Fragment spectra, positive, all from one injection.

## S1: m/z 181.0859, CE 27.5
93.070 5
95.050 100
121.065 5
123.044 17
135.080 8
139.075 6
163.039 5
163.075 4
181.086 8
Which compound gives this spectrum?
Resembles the [M+H]+ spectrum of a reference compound (C=CCc1cc(OC)c(O)cc1C, m/z 179.1067); the precursor differs by +O -CH2. (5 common, 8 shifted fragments) So [M+H]+ of C10H12O3. Treat the relationship as a lead only.
Annotated peaks: m/z 93.070 C7H9+; m/z 95.050 C6H7O+; m/z 121.065 C8H9O+; m/z 123.044 C7H7O2+; m/z 135.080 C9H11O+; m/z 139.075 C8H11O2+; m/z 163.075 C10H11O2+; m/z 181.086 precursor

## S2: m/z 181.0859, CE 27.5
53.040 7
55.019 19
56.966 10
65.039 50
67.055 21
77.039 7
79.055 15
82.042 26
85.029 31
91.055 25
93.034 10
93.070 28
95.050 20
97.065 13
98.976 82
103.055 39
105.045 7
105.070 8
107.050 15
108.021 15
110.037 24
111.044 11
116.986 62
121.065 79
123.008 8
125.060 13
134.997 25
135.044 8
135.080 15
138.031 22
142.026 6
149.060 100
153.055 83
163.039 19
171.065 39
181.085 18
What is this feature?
Composition C10H13O3+; not identified further. Estimated probability 0.99.
Annotated peaks: m/z 53.040 C4H5+; m/z 55.019 C3H3O+; m/z 65.039 C5H5+; m/z 67.055 C5H7+; m/z 77.039 C6H5+; m/z 79.055 C6H7+; m/z 85.029 C4H5O2+; m/z 91.055 C7H7+; m/z 93.034 C6H5O+; m/z 93.070 C7H9+; m/z 95.050 C6H7O+; m/z 97.065 C6H9O+; m/z 103.055 C8H7+; m/z 105.070 C8H9+; m/z 107.050 C7H7O+; m/z 108.021 C6H4O2+•; m/z 110.037 C6H6O2+•; m/z 111.044 C6H7O2+; m/z 121.065 C8H9O+; m/z 125.060 C7H9O2+; m/z 135.044 C8H7O2+; m/z 135.080 C9H11O+; m/z 138.031 C7H6O3+•; m/z 149.060 C9H9O2+; m/z 153.055 C8H9O3+; m/z 181.085 precursor

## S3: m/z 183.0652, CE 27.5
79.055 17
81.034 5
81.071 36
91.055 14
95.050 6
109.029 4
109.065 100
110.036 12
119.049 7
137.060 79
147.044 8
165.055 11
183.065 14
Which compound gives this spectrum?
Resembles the [M+H]+ spectrum of Terrein (CC=CC1=CC(=O)C(O)C1O, m/z 155.0703); the precursor differs by +CO. (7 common, 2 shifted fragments) That gives C9H10O4 ([M+H]+). The formula is firmer than the structure. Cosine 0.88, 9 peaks.
Annotated peaks: m/z 79.055 C6H7+; m/z 81.071 C6H9+; m/z 91.055 C7H7+; m/z 95.050 C6H7O+; m/z 109.065 C7H9O+; m/z 119.049 C8H7O+; m/z 137.060 C8H9O2+; m/z 147.044 C9H7O2+; m/z 165.055 C9H9O3+; m/z 183.065 precursor

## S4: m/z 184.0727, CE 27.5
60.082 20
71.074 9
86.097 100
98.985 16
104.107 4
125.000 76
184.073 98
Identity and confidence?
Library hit: Phosphocholine; C5H15NO4P; [M]+; C[N+](C)(C)CCOP(=O)(O)O. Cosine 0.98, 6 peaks.
Annotated peaks: m/z 60.082 C3H10N+ protonated trimethylamine; m/z 86.097 C5H12N+; m/z 98.985 H4O4P+; m/z 104.107 C5H14NO+ choline; m/z 125.000 C2H6O4P+; m/z 184.073 precursor

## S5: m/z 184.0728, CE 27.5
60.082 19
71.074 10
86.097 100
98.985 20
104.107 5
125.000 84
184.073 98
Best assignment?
[M]+, C5H15NO4P, C[N+](C)(C)CCOP(=O)(O)O, Phosphocholine [level 2]. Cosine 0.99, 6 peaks.
Annotated peaks: m/z 60.082 C3H10N+ protonated trimethylamine; m/z 86.097 C5H12N+; m/z 98.985 H4O4P+; m/z 104.107 C5H14NO+ choline; m/z 125.000 C2H6O4P+; m/z 184.073 precursor

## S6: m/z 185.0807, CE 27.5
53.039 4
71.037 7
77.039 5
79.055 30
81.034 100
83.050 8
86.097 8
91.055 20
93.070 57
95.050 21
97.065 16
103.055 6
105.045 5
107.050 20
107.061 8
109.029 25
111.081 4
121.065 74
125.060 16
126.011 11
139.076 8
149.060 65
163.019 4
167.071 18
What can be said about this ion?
C9H13O4+; most likely C9H12O4 as [M+H]+. No structure assigned. Estimated probability 0.85.
Annotated peaks: m/z 53.039 C4H5+; m/z 77.039 C6H5+; m/z 79.055 C6H7+; m/z 81.034 C5H5O+; m/z 83.050 C5H7O+; m/z 91.055 C7H7+; m/z 93.070 C7H9+; m/z 95.050 C6H7O+; m/z 97.065 C6H9O+; m/z 103.055 C8H7+; m/z 107.050 C7H7O+; m/z 109.029 C6H5O2+; m/z 111.081 C7H11O+; m/z 121.065 C8H9O+; m/z 125.060 C7H9O2+; m/z 139.076 C8H11O2+; m/z 149.060 C9H9O2+; m/z 167.071 C9H11O3+

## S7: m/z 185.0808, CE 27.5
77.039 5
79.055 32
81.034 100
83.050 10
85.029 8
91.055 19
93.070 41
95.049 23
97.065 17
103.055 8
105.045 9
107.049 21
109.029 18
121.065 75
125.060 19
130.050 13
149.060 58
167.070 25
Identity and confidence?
C9H13O4+; most likely C9H12O4 as [M+H]+. No structure assigned. Estimated probability 0.86.
Annotated peaks: m/z 77.039 C6H5+; m/z 79.055 C6H7+; m/z 81.034 C5H5O+; m/z 83.050 C5H7O+; m/z 85.029 C4H5O2+; m/z 91.055 C7H7+; m/z 93.070 C7H9+; m/z 95.049 C6H7O+; m/z 97.065 C6H9O+; m/z 103.055 C8H7+; m/z 107.049 C7H7O+; m/z 109.029 C6H5O2+; m/z 121.065 C8H9O+; m/z 125.060 C7H9O2+; m/z 149.060 C9H9O2+; m/z 167.070 C9H11O3+

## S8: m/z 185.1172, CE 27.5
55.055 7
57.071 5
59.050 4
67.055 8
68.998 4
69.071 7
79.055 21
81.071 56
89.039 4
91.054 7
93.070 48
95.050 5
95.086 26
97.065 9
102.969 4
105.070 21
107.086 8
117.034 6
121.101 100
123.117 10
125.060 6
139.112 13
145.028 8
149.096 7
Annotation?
C10H17O3+; most likely C10H16O3 as [M+H]+. No structure assigned. Estimated probability 0.91.
Annotated peaks: m/z 55.055 C4H7+; m/z 57.071 C4H9+; m/z 59.050 C3H7O+; m/z 67.055 C5H7+; m/z 68.998 C3HO2+; m/z 69.071 C5H9+; m/z 79.055 C6H7+; m/z 81.071 C6H9+; m/z 89.039 C7H5+; m/z 91.054 C7H7+; m/z 93.070 C7H9+; m/z 95.050 C6H7O+; m/z 95.086 C7H11+; m/z 97.065 C6H9O+; m/z 105.070 C8H9+; m/z 107.086 C8H11+; m/z 121.101 C9H13+; m/z 123.117 C9H15+; m/z 125.060 C7H9O2+; m/z 139.112 C9H15O+; m/z 149.096 C10H13O+

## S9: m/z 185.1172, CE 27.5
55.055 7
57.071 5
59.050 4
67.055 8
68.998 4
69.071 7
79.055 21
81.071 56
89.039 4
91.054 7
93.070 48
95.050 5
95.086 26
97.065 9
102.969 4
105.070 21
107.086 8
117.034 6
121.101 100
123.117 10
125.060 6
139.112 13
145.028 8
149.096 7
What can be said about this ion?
C10H17O3+; most likely C10H16O3 as [M+H]+. No structure assigned. Estimated probability 0.91.
Annotated peaks: m/z 55.055 C4H7+; m/z 57.071 C4H9+; m/z 59.050 C3H7O+; m/z 67.055 C5H7+; m/z 68.998 C3HO2+; m/z 69.071 C5H9+; m/z 79.055 C6H7+; m/z 81.071 C6H9+; m/z 89.039 C7H5+; m/z 91.054 C7H7+; m/z 93.070 C7H9+; m/z 95.050 C6H7O+; m/z 95.086 C7H11+; m/z 97.065 C6H9O+; m/z 105.070 C8H9+; m/z 107.086 C8H11+; m/z 121.101 C9H13+; m/z 123.117 C9H15+; m/z 125.060 C7H9O2+; m/z 139.112 C9H15O+; m/z 149.096 C10H13O+

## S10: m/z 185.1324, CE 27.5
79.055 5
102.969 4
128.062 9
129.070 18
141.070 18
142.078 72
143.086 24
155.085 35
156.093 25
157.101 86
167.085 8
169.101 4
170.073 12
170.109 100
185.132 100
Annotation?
Composition C14H17+; not identified further. Estimated probability 1.00.
Annotated peaks: m/z 79.055 C6H7+; m/z 129.070 C10H9+; m/z 141.070 C11H9+; m/z 142.078 C11H10+•; m/z 143.086 C11H11+; m/z 155.085 C12H11+; m/z 156.093 C12H12+•; m/z 157.101 C12H13+; m/z 169.101 C13H13+; m/z 170.109 C13H14+•; m/z 185.132 precursor
Structure candidates, most likely first: Chamazulene, CCc1ccc(C)c2ccc(C)c-2c1 as [M+H]+: 30%; CC1=CC2=C(C)C3(CC3)C(C)C(O)C2=C1 as [M+H-H2O]+: 4%; none of these: 66%

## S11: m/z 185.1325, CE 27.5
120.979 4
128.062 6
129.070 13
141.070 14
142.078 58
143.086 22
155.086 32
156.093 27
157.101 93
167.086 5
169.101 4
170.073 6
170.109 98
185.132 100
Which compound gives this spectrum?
Composition C14H17+; not identified further. Estimated probability 1.00.
Annotated peaks: m/z 129.070 C10H9+; m/z 141.070 C11H9+; m/z 142.078 C11H10+•; m/z 143.086 C11H11+; m/z 155.086 C12H11+; m/z 156.093 C12H12+•; m/z 157.101 C12H13+; m/z 169.101 C13H13+; m/z 170.109 C13H14+•; m/z 185.132 precursor
Structure candidates, most likely first: Chamazulene, CCc1ccc(C)c2ccc(C)c-2c1 as [M+H]+: 30%; CC1=CC2=C(C)C3(CC3)C(C)C(O)C2=C1 as [M+H-H2O]+: 4%; none of these: 66%

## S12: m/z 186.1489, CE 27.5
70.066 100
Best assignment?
C10H20NO2+; most likely C10H19NO2 as [M+H]+. No structure assigned. Estimated probability 0.96.
Annotated peaks: m/z 70.066 C4H8N+

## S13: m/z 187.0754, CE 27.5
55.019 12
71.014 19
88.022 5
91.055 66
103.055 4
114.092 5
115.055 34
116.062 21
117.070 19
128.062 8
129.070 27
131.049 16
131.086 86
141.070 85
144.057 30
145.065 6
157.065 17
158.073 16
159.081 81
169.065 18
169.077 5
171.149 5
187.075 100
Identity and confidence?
Composition C12H11O2+; not identified further. Estimated probability 1.00.
Annotated peaks: m/z 55.019 C3H3O+; m/z 71.014 C3H3O2+; m/z 91.055 C7H7+; m/z 103.055 C8H7+; m/z 115.055 C9H7+; m/z 116.062 C9H8+•; m/z 117.070 C9H9+; m/z 129.070 C10H9+; m/z 131.049 C9H7O+; m/z 131.086 C10H11+; m/z 141.070 C11H9+; m/z 144.057 C10H8O+•; m/z 145.065 C10H9O+; m/z 157.065 C11H9O+; m/z 158.073 C11H10O+•; m/z 159.081 C11H11O+; m/z 169.065 C12H9O+; m/z 187.075 precursor

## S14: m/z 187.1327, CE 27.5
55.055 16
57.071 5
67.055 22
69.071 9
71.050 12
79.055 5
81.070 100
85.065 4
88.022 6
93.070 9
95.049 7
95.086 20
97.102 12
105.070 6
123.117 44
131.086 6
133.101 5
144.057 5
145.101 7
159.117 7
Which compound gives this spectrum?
C10H19O3+; most likely C10H18O3 as [M+H]+. No structure assigned. Estimated probability 0.97.
Annotated peaks: m/z 55.055 C4H7+; m/z 57.071 C4H9+; m/z 67.055 C5H7+; m/z 69.071 C5H9+; m/z 71.050 C4H7O+; m/z 79.055 C6H7+; m/z 81.070 C6H9+; m/z 85.065 C5H9O+; m/z 93.070 C7H9+; m/z 95.049 C6H7O+; m/z 95.086 C7H11+; m/z 97.102 C7H13+; m/z 105.070 C8H9+; m/z 123.117 C9H15+; m/z 133.101 C10H13+

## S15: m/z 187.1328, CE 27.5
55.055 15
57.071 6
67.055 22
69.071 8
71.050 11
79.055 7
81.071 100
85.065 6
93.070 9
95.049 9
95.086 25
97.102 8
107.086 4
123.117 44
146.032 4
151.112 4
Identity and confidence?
C10H19O3+; most likely C10H18O3 as [M+H]+. No structure assigned. Estimated probability 0.78.
Annotated peaks: m/z 55.055 C4H7+; m/z 57.071 C4H9+; m/z 67.055 C5H7+; m/z 69.071 C5H9+; m/z 71.050 C4H7O+; m/z 79.055 C6H7+; m/z 81.071 C6H9+; m/z 85.065 C5H9O+; m/z 93.070 C7H9+; m/z 95.049 C6H7O+; m/z 95.086 C7H11+; m/z 97.102 C7H13+; m/z 107.086 C8H11+; m/z 123.117 C9H15+; m/z 151.112 C10H15O+

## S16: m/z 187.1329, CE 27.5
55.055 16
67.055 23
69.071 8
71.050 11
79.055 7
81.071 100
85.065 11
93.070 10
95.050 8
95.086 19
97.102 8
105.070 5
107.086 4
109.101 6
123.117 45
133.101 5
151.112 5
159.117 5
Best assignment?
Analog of 3-hydroxy-8-undecenoic acid (CCC=CCCCCC(O)CC(=O)O); mass difference -14.0157, -CH2. 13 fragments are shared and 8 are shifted. Formula C10H18O3, [M+H]+. The scaffold is a hypothesis.
Annotated peaks: m/z 55.055 C4H7+; m/z 67.055 C5H7+; m/z 69.071 C5H9+; m/z 71.050 C4H7O+; m/z 79.055 C6H7+; m/z 81.071 C6H9+; m/z 85.065 C5H9O+; m/z 93.070 C7H9+; m/z 95.050 C6H7O+; m/z 95.086 C7H11+; m/z 97.102 C7H13+; m/z 105.070 C8H9+; m/z 107.086 C8H11+; m/z 109.101 C8H13+; m/z 123.117 C9H15+; m/z 133.101 C10H13+; m/z 151.112 C10H15O+

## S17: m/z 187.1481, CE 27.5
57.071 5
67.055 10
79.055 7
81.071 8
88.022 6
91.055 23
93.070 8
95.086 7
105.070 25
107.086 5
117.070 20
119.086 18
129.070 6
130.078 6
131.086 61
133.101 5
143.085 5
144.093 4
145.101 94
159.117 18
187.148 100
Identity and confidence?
Composition C14H19+; not identified further. Estimated probability 1.00.
Annotated peaks: m/z 57.071 C4H9+; m/z 67.055 C5H7+; m/z 79.055 C6H7+; m/z 81.071 C6H9+; m/z 91.055 C7H7+; m/z 93.070 C7H9+; m/z 95.086 C7H11+; m/z 105.070 C8H9+; m/z 107.086 C8H11+; m/z 117.070 C9H9+; m/z 119.086 C9H11+; m/z 129.070 C10H9+; m/z 131.086 C10H11+; m/z 133.101 C10H13+; m/z 143.085 C11H11+; m/z 145.101 C11H13+; m/z 159.117 C12H15+; m/z 187.148 precursor

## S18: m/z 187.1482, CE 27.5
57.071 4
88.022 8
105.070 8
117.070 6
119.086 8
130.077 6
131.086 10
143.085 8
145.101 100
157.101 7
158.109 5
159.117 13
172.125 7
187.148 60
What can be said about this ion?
Composition C14H19+; not identified further. Estimated probability 1.00.
Annotated peaks: m/z 57.071 C4H9+; m/z 105.070 C8H9+; m/z 117.070 C9H9+; m/z 119.086 C9H11+; m/z 131.086 C10H11+; m/z 143.085 C11H11+; m/z 145.101 C11H13+; m/z 157.101 C12H13+; m/z 159.117 C12H15+; m/z 187.148 precursor

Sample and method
Species named by the depositors: Leonurus japonicus
Acquired on: Q Exactive
Dataset: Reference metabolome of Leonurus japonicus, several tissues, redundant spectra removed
